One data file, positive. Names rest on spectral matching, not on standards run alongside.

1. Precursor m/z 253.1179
253.1185; 100 <C12H17N2O4+ (precursor)>
235.1089; 24 <C12H15N2O3+ (H2O lost)>
207.1129; 13 <C11H15N2O2+ (CH2O2 lost)>
137.0459; 10
89.0600; 6 <C4H9O2+ (C8H8N2O2 lost)>
103.0393; 5 <C4H7O3+ (C8H10N2O lost)>
235.1441; 4
236.0923; 4 <C12H14NO4+ (NH3 lost)>
87.0445; 3 <C4H7O2+ (C8H10N2O2 lost)>
95.0494; 3 <C6H7O+ (C6H10N2O3 lost)>
Interpretation: Composition C12H17N2O4+; not identified further. (p = 0.99). tR 1.5 min.

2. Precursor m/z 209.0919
103.0394; 100 <C4H7O3+ (C6H6N2 lost)>
87.0446; 58 <C4H7O2+ (C6H6N2O lost)>
209.0925; 34 <C10H13N2O3+ (precursor)>
89.0602; 30 <C4H9O2+ (C6H4N2O lost)>
94.0656; 27 <C6H8N+ (C4H5NO3 lost)>
191.0811; 22 <C10H11N2O2+ (H2O lost)>
146.0600; 20 <C9H8NO+ (CH5NO2 lost)>
163.0970; 20
192.0655; 17 <C10H10NO3+ (NH3 lost)>
174.0550; 15 <C10H8NO2+ (H2O + NH3 lost)>
Interpretation: Composition C10H13N2O3+; not identified further. (p = 1.00). tR 1.6 min.

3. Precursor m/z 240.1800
195.1228; 100 <C8H19O5+ (C2H7N lost)>
89.0602; 55 <C4H9O2+ (C6H17NO3 lost)>
133.0860; 36
99.0445; 11 <C5H7O2+ (C5H19NO3 lost)>
103.0394; 10 <C4H7O3+ (C6H19NO2 lost)>
117.0549; 8 <C5H9O3+ (C5H17NO2 lost)>
177.1121; 7 <C8H17O4+ (C2H9NO lost)>
151.0964; 7 <C6H15O4+ (C4H11NO lost)>
107.0707; 5 <C4H11O3+ (C6H15NO2 lost)>
222.1103; 2
Interpretation: Likely formula C10H22O5 ([M+NH4]+, ion C10H26NO5+). (p = 0.94). tR 1.6 min.
Structure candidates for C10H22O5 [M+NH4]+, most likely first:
  3,6,9,12-Tetraoxatetradecan-1-ol, CCOCCOCCOCCOCCO 43%
  something else 57%

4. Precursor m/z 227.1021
116.0708; 100 <C5H10NO2+ (C5H5NO2 lost)>
209.0923; 59 <C10H13N2O3+ (H2O lost)>
84.0449; 57 <C4H6NO+ (C6H9NO3 lost)>
181.0975; 48 <C9H13N2O2+ (CH2O2 lost)>
227.1039; 42 <C10H15N2O4+ (precursor)>
100.1124; 17
182.0807; 9 <C9H12NO3+ (CH3NO lost)>
135.0795; 8
168.0644; 8
209.1276; 8
Interpretation: Likely formula C10H14N2O4 ([M+H]+, ion C10H15N2O4+). (p = 0.83). tR 1.6 min.

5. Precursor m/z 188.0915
90.0555; 100 <C3H8NO2+ (C5H6O2 lost)>
142.0861; 87 <C7H12NO2+ (CH2O2 lost)>
170.0810; 74 <C8H12NO3+ (H2O lost)>
128.0705; 64 <C6H10NO2+ (C2H4O2 lost)>
188.0917; 54 <C8H14NO4+ (precursor)>
111.0446; 44 <C6H7O2+ (C2H7NO2 lost)>
84.0449; 40 <C4H6NO+ (C4H8O3 lost)>
138.0547; 35 <C7H8NO2+ (CH6O2 lost)>
101.0602; 32 <C5H9O2+ (C3H5NO2 lost)>
146.0816; 32 <C6H12NO3+ (C2H2O lost)>
Interpretation: Likely formula C8H13NO4 ([M+H]+, ion C8H14NO4+). (p = 0.86). tR 1.7 min.
Structure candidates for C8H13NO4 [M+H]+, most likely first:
  CC(C)C(=O)C(=O)NC(C)C(=O)O (in silico) 13%
  2-(2-oxopentanoylamino)propanoic acid, CCCC(=O)C(=O)NC(C)C(=O)O 6%
  2-(4-oxopentanoylamino)propanoic acid, CC(=O)CCC(=O)NC(C)C(=O)O 6%
  2-amino-6,7-dioxooctanoic acid, CC(=O)C(=O)CCCC(N)C(=O)O 4%
  something else 71%

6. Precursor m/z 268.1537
268.1546; 100 <C14H22NO4+ (precursor)>
190.1226; 26 <C12H16NO+ (C2H6O3 lost)>
208.1330; 22 <C12H18NO2+ (C2H4O2 lost)>
138.0913; 10 <C8H12NO+ (C6H10O3 lost)>
250.1064; 5
250.1442; 4 <C14H20NO3+ (H2O lost)>
136.0755; 4 <C8H10NO+ (C6H12O3 lost)>
162.1275; 4 <C11H16N+ (C3H6O4 lost)>
99.0444; 3 <C5H7O2+ (C9H15NO2 lost)>
194.1175; 2 <C11H16NO2+ (C3H6O2 lost)>
Interpretation: Likely formula C14H21NO4 ([M+H]+, ion C14H22NO4+). (p = 0.77). tR 1.7 min.

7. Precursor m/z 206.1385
76.0763; 100 <C3H10NO+ (C6H10O3 lost)>
206.1385; 61 <C9H20NO4+ (precursor)>
188.1285; 39 <C9H18NO3+ (H2O lost)>
102.0553; 27 <C4H8NO2+ (C5H12O2 lost)>
170.1176; 20 <C9H16NO2+ (2 H2O lost)>
171.0656; 10
134.0965; 8
85.0654; 8 <C5H9O+ (C4H11NO3 lost)>
188.1079; 7
125.0598; 6
Interpretation: Tentative: Dexpanthenol (C9H19NO4, [M+H]+), C(O)C(C)(C)C(O)C(=O)NCCCO, or a close isomer. Compound class: Lipids and lipid-like molecules > Fatty Acyls. tR 1.8 min.

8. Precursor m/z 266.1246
150.0774; 100 <C6H8N5+ (C5H8O3 lost)>
134.0963; 5 <C9H12N+ (C2H4N4O3 lost)>
248.0884; 3
206.1536; 3
138.1279; 3
248.1292; 2
220.0977; 1
220.1338; 1
206.1171; 1
248.1663; 1
Interpretation: Likely formula C11H15N5O3 ([M+H]+, ion C11H16N5O3+). Likely class: Purine nucleosides. (p = 0.97). tR 1.8 min.

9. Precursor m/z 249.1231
249.1232; 100 <C13H17N2O3+ (precursor)>
187.1230; 34 <C12H15N2+ (CH2O3 lost)>
231.1132; 27 <C13H15N2O2+ (H2O lost)>
158.0964; 11 <C11H12N+ (C2H5NO3 lost)>
203.1184; 9 <C12H15N2O+ (CH2O2 lost)>
202.0865; 9 <C12H12NO2+ (CH5NO lost)>
172.0994; 7 <C11H12N2+•>
144.0808; 6 <C10H10N+ (C3H7NO3 lost)>
213.1019; 5 <C13H13N2O+ (2 H2O lost)>
231.0749; 4
Interpretation: Likely formula C13H16N2O3 ([M+H]+, ion C13H17N2O3+). (p = 0.89). tR 1.8 min.

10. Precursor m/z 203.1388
132.1020; 100 <C6H14NO2+ (C3H5NO lost)>
86.0969; 85 <C5H12N+ (C4H7NO3 lost)>
112.0759; 14 <C6H10NO+ (C3H9NO2 lost)>
157.1332; 13 <C8H17N2O+ (CH2O2 lost)>
82.0657; 11 <C5H8N+ (C4H11NO3 lost)>
128.0710; 11 <C6H10NO2+ (C3H9NO lost)>
171.0759; 9
111.0445; 7 <C6H7O2+ (C3H12N2O lost)>
125.0710; 7 <C6H9N2O+ (C3H10O2 lost)>
203.1400; 7 <C9H19N2O3+ (precursor)>
Interpretation: Likely formula C9H18N2O3 ([M+H]+, ion C9H19N2O3+). Likely class: Carboxylic acids and derivatives. (p = 0.94). tR 1.9 min.
Structure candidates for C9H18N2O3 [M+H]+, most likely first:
  Ala-Ile, CCC(C)C(NC(=O)C(C)N)C(=O)O 20%
  Ala-Leu, CC(C)CC(NC(=O)C(C)N)C(=O)O 10%
  something else 70%

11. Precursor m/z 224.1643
224.1641; 100 <C13H22NO2+ (precursor)>
194.1540; 32 <C12H20NO+ (CH2O lost)>
206.0802; 6
206.1164; 6
178.0852; 4
100.0478; 4
99.0443; 4 <C5H7O2+ (C8H15N lost)>
110.0601; 3 <C6H8NO+ (C7H14O lost)>
178.1219; 3 <C11H16NO+ (C2H6O lost)>
164.0702; 3
Interpretation: Composition C13H22NO2+; not identified further. (p = 0.95). tR 1.9 min.

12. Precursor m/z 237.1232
237.1233; 100 <C12H17N2O3+ (precursor)>
120.0810; 44 <C8H10N+ (C4H7NO3 lost)>
109.1015; 26 <C8H13+ (C4H4N2O3 lost)>
219.1132; 25 <C12H15N2O2+ (H2O lost)>
220.1106; 13
99.0444; 8 <C5H7O2+ (C7H10N2O lost)>
117.0549; 7 <C5H9O3+ (C7H8N2 lost)>
151.1118; 7 <C10H15O+ (C2H2N2O2 lost)>
87.0446; 6 <C4H7O2+ (C8H10N2O lost)>
177.1023; 5 <C10H13N2O+ (C2H4O2 lost)>
Interpretation: Likely formula C12H16N2O3 ([M+H]+, ion C12H17N2O3+). (p = 0.84). tR 1.9 min.

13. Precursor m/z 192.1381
192.1382; 100 <C12H18NO+ (precursor)>
134.0965; 39 <C9H12N+ (C3H6O lost)>
119.0494; 28 <C8H7O+ (C4H11N lost)>
174.1278; 4 <C12H16N+ (H2O lost)>
174.0911; 3
100.0759; 2 <C5H10NO+ (C7H8 lost)>
83.0498; 2 <C5H7O+ (C7H11N lost)>
91.0547; 1
109.0651; 1
175.0968; 1
Interpretation: Likely formula C12H17NO ([M+H]+, ion C12H18NO+). Likely class: Benzene and substituted derivatives. (p = 0.97). tR 1.9 min.
Structure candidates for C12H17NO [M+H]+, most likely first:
  DEET, CCN(CC)C(=O)c1cccc(C)c1 13%
  something else 87%

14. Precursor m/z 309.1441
309.1462; 100 <C15H21N2O5+ (precursor)>
291.1340; 31 <C15H19N2O4+ (H2O lost)>
291.0973; 19
292.1195; 7
273.1229; 6 <C15H17N2O3+ (2 H2O lost)>
263.1397; 6 <C14H19N2O3+ (CH2O2 lost)>
263.1017; 5
261.1342; 5
249.1248; 4
246.1125; 4 <C14H16NO3+ (CH5NO2 lost)>
Interpretation: Composition C15H21N2O5+; not identified further. (p = 0.99). tR 1.9 min.

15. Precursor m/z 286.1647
286.1661; 100 <C14H24NO5+ (precursor)>
268.1544; 50 <C14H22NO4+ (H2O lost)>
209.1173; 32 <C12H17O3+ (C2H7NO2 lost)>
179.1064; 28 <C11H15O2+ (C3H9NO3 lost)>
208.1325; 24
109.0648; 24 <C7H9O+ (C7H15NO4 lost)>
151.1117; 21 <C10H15O+ (C4H9NO4 lost)>
190.1232; 18 <C12H16NO+ (C2H8O4 lost)>
116.0706; 18 <C5H10NO2+ (C9H14O3 lost)>
87.0446; 17 <C4H7O2+ (C10H17NO3 lost)>
Interpretation: Composition C14H24NO5+; not identified further. (p = 0.99). tR 2.0 min.

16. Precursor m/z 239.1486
89.0602; 100 <C4H9O2+ (C6H14O4 lost)>
133.0860; 41 <C6H13O3+ (C4H10O3 lost)>
151.0964; 3
177.1125; 3
221.1289; 2
195.1237; 2
87.0446; 2
107.0706; 2
221.0925; 1
193.1341; 1
Interpretation: Composition C10H23O6+; not identified further. Likely class: Organooxygen compounds. (p = 1.00). tR 2.0 min.

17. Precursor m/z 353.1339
353.1331; 100 <C16H21N2O7+ (precursor)>
335.1238; 77 <C16H19N2O6+ (H2O lost)>
321.1079; 29 <C15H17N2O6+ (CH4O lost)>
317.1107; 21
307.1283; 20 <C15H19N2O5+ (CH2O2 lost)>
172.1118; 17 <C12H14N+ (C4H7NO7 lost)>
289.1147; 15
336.1128; 14
303.0976; 12 <C15H15N2O5+ (CH6O2 lost)>
290.1037; 12 <C15H16NO5+ (CH5NO2 lost)>
Interpretation: Best ion formula, uncertain: C16H21N2O7+. (p = 0.84). tR 2.1 min.

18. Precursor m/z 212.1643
212.1643; 100 <C12H22NO2+ (precursor)>
98.0968; 21 <C6H12N+ (C6H10O2 lost)>
79.0548; 16 <C6H7+ (C6H15NO2 lost)>
97.0652; 15 <C6H9O+ (C6H13NO lost)>
115.0756; 8 <C6H11O2+ (C6H11N lost)>
166.0861; 5
194.0806; 3
194.1537; 2 <C12H20NO+ (H2O lost)>
152.0704; 2
152.1434; 2 <C10H18N+ (C2H4O2 lost)>
Interpretation: Composition C12H22NO2+; not identified further. (p = 1.00). tR 2.3 min.

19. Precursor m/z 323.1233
323.1236; 100 <C15H19N2O6+ (precursor)>
305.1134; 52 <C15H17N2O5+ (H2O lost)>
291.0974; 25 <C14H15N2O5+ (CH4O lost)>
305.1497; 23
277.1204; 15
273.0871; 14 <C14H13N2O4+ (CH6O2 lost)>
259.1095; 11
287.1015; 11
306.0994; 9
166.0980; 8
Interpretation: Composition C15H19N2O6+; not identified further. (p = 0.99). tR 2.3 min.

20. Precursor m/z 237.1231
237.1243; 100 <C12H17N2O3+ (precursor)>
219.1131; 29 <C12H15N2O2+ (H2O lost)>
166.0863; 28 <C9H12NO2+ (C3H5NO lost)>
120.0810; 26 <C8H10N+ (C4H7NO3 lost)>
105.0339; 23 <C7H5O+ (C5H12N2O2 lost)>
174.0914; 17 <C11H12NO+ (CH5NO2 lost)>
99.0445; 16 <C5H7O2+ (C7H10N2O lost)>
87.0446; 10 <C4H7O2+ (C8H10N2O lost)>
191.1192; 9
191.1021; 6
Interpretation: Composition C12H17N2O3+; not identified further. (p = 0.99). tR 2.3 min.

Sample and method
Source given for the study: environmental samples
Instrument: Q Exactive
Run details: extract: solid phase extraction (PPL), methanol elution; material: seawater dissolved organic matter; method: C18 reverse phase, Q Exactive; depth (m): 14; setting: nearshore
Data set: DOM samples from Aruba 2019
